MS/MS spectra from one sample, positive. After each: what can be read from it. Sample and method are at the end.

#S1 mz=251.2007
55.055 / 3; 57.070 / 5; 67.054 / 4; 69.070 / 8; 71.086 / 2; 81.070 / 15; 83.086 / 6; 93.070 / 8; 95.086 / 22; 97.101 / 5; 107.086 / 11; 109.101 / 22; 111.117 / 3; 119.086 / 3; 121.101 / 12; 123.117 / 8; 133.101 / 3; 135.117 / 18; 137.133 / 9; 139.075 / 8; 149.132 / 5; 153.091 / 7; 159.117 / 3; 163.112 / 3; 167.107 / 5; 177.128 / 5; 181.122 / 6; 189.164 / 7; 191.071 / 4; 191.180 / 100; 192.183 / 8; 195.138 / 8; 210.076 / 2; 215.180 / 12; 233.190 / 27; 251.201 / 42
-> Losses: H2O (water) to 233.190. C16H26O2, seen as [M+H]+. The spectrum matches Sclareolide, CC1(C)CCCC2(C)C1CCC1(C)OC(=O)CC12 (MSI level 2). No standard was run, so an isomer is possible. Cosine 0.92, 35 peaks. Retention time: 7.0 min.

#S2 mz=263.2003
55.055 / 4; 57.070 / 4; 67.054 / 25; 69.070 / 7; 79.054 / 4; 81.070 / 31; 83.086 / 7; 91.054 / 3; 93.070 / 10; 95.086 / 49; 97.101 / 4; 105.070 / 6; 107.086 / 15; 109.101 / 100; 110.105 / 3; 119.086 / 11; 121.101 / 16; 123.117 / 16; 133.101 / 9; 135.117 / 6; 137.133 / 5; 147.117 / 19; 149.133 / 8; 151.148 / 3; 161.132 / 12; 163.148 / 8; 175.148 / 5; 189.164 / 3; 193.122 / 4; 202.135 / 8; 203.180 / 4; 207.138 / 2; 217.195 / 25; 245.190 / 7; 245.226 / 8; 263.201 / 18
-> Fragment formulas: 217.195 C16H25+, 147.117 C11H15+, 109.101 C8H13+, 95.086 C7H11+, 81.070 C6H9+, 67.054 C5H7+. The ion is C17H27O2+. Class: Fatty Acyls. Retention time: 7.2 min.

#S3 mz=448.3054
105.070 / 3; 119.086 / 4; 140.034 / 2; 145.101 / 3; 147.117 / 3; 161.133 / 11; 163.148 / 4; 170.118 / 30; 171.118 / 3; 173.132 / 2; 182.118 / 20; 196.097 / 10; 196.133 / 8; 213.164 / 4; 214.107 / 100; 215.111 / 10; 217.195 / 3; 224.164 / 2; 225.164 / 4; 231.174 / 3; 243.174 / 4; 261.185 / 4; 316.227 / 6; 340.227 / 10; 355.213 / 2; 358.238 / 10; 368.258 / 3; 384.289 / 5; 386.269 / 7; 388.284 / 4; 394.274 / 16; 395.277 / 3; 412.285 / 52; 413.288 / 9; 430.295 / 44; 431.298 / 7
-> Fragment formulas: 430.295 C26H40NO4+, 412.285 C26H38NO3+, 394.274 C26H36NO2+, 214.107 C10H16NO4+, 182.118 C10H16NO2+, 170.118 C9H16NO2+. The ion is C26H42NO5+. Retention time: 7.3 min.

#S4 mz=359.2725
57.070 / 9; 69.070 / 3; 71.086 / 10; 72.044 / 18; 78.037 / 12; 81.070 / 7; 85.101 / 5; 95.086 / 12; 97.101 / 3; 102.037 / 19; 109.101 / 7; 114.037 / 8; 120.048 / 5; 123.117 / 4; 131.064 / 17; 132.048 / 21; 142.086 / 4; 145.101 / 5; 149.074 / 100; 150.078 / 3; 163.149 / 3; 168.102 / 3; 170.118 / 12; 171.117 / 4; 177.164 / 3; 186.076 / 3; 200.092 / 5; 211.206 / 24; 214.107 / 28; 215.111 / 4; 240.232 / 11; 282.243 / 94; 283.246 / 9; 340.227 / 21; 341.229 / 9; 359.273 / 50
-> C19H39N2O2S+; most likely C19H38N2O2S as [M+H]+. No structure assigned. Retention time: 7.4 min.
Structure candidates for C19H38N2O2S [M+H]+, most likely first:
- 0.20 CCCCCCCCCCCCCC(=O)NCCC(=O)NCCS (in silico)
- 0.80 something else

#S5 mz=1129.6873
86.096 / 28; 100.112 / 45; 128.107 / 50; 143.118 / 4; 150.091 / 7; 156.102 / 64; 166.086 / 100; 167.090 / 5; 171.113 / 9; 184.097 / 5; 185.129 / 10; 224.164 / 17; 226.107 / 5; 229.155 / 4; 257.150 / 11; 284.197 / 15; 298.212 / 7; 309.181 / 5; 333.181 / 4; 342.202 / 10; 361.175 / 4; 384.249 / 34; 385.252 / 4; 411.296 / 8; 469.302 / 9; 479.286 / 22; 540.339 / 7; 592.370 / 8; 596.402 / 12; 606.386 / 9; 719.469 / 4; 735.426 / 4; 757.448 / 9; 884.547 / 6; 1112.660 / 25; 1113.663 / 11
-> Fragment formulas: 166.086 C9H12NO2+, 156.102 C8H14NO2+, 128.107 C7H14NO+, 100.112 C6H14N+. C56H93N10O14+; most likely C56H89N9O14 as [M+NH4]+. No structure assigned. Class: Peptidomimetics. Retention time: 7.4 min.

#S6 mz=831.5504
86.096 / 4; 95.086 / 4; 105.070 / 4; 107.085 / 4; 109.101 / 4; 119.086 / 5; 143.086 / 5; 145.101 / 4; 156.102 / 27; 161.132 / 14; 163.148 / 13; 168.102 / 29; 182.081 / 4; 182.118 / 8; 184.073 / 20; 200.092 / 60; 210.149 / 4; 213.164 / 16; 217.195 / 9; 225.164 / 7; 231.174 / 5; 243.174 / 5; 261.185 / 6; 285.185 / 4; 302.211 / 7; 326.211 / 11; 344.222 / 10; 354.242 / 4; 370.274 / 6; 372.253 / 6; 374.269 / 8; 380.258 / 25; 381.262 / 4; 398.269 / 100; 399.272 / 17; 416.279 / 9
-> The ion is C50H75N2O8+. Another ion of the same compound would help confirm this. Retention time: 7.7 min.

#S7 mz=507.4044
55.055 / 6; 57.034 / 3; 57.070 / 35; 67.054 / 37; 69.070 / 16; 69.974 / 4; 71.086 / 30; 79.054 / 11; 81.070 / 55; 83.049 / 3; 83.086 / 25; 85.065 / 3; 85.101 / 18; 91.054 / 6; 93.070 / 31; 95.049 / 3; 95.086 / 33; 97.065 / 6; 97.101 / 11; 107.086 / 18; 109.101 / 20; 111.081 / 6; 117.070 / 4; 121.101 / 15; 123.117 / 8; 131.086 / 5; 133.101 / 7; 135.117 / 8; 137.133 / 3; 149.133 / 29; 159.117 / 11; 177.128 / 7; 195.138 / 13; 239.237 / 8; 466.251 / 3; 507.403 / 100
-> Tentative composition C31H55O5+. Retention time: 7.8 min.

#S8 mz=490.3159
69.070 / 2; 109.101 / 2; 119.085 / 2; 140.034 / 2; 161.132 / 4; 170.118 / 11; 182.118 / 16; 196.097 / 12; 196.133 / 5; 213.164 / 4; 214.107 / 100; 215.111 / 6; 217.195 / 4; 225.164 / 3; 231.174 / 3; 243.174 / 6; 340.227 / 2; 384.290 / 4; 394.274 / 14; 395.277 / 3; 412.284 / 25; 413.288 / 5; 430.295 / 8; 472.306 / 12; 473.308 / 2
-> Assigned ions: 412.284 C26H38NO3+, 394.274 C26H36NO2+, 214.107 C10H16NO4+, 182.118 C10H16NO2+. Precursor ion composition C28H44NO6+; no structure assigned. Retention time: 7.9 min.

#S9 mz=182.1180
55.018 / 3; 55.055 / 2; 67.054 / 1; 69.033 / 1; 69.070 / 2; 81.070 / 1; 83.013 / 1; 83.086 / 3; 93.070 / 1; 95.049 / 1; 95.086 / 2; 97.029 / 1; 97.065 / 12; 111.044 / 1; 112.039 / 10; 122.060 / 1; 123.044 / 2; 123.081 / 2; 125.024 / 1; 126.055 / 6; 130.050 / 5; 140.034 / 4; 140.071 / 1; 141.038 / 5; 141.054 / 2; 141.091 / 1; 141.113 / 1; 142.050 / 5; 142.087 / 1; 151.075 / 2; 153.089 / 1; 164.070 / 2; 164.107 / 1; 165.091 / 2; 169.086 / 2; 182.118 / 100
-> The ion is C10H16NO2+. Retention time: 8.3 min.

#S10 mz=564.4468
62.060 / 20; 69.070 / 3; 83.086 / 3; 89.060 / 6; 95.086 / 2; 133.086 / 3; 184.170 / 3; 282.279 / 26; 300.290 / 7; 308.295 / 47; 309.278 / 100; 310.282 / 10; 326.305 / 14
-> The ion is C30H62NO8+. Class: Fatty Acyls. Retention time: 8.5 min.

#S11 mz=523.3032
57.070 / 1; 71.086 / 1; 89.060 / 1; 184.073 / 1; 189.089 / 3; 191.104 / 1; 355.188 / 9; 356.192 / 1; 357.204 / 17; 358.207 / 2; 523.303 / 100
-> C30H44NaO6+; most likely C30H44O6 as [M+Na]+. No structure assigned. Retention time: 8.8 min.

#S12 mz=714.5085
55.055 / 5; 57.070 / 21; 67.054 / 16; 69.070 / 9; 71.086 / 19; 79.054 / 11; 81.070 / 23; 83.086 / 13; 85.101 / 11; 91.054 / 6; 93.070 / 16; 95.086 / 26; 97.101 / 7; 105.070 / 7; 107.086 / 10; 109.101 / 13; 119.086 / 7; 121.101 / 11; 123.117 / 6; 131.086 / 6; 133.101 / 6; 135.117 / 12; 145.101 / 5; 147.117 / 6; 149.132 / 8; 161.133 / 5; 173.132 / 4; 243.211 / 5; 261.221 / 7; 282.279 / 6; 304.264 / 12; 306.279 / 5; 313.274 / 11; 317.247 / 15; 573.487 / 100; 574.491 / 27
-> Level 3: PE 34:3 | C39H72NO8P | [M+H]+. Retention time: 8.9 min.

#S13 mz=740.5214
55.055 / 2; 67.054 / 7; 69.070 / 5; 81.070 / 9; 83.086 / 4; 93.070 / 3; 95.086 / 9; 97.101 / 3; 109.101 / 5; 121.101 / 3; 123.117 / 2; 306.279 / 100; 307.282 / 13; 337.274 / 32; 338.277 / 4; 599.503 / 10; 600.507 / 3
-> [M+Na]+ of PE 34:1, C39H76NO8P. Another ion of the same compound would help confirm this. Retention time: 9.1 min.

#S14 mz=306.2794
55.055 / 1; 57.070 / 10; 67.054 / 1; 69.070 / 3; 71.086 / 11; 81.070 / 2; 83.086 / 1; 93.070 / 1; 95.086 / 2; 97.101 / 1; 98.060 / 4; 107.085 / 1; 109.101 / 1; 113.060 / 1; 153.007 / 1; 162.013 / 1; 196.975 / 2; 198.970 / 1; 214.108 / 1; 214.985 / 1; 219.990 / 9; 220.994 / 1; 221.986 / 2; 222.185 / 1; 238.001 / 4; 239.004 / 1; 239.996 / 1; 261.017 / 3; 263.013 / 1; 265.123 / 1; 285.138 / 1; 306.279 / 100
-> The ion is C20H36NO+. May be an in-source fragment. Retention time: 9.2 min.

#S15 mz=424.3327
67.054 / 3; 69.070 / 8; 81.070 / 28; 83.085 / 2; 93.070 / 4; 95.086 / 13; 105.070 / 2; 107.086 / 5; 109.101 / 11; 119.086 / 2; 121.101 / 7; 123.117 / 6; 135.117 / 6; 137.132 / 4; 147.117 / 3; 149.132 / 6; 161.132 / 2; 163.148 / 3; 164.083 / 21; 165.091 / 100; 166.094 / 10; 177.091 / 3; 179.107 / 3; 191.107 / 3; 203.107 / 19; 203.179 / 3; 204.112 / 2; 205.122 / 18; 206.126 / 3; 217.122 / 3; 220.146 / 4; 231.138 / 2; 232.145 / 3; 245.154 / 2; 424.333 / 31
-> Precursor ion composition C29H44O2+; no structure assigned. Retention time: 9.6 min.

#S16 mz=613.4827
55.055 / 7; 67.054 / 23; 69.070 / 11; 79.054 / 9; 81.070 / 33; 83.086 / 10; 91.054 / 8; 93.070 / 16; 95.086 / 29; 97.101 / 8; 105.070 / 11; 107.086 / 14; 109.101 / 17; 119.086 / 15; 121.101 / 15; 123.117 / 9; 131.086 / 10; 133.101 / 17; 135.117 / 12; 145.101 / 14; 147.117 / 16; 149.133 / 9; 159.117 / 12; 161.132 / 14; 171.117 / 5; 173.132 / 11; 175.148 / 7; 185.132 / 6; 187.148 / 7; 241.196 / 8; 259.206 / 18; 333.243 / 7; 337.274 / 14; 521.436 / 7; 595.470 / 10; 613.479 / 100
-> [M+H]+ of DG 36:6, C39H64O5; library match, given at the level the spectrum supports. Retention time: 9.7 min.

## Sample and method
Sample origin: Alternaria
MS platform: Q Exactive
Study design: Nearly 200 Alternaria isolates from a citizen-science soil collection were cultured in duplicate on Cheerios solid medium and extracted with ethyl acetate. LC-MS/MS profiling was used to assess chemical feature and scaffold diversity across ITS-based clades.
Material: fungal culture extract
Time: 3 weeks
Extract: ethyl acetate
Method: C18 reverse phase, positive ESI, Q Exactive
Data set: Chemical and Genetic Fungal Diversity
Accession: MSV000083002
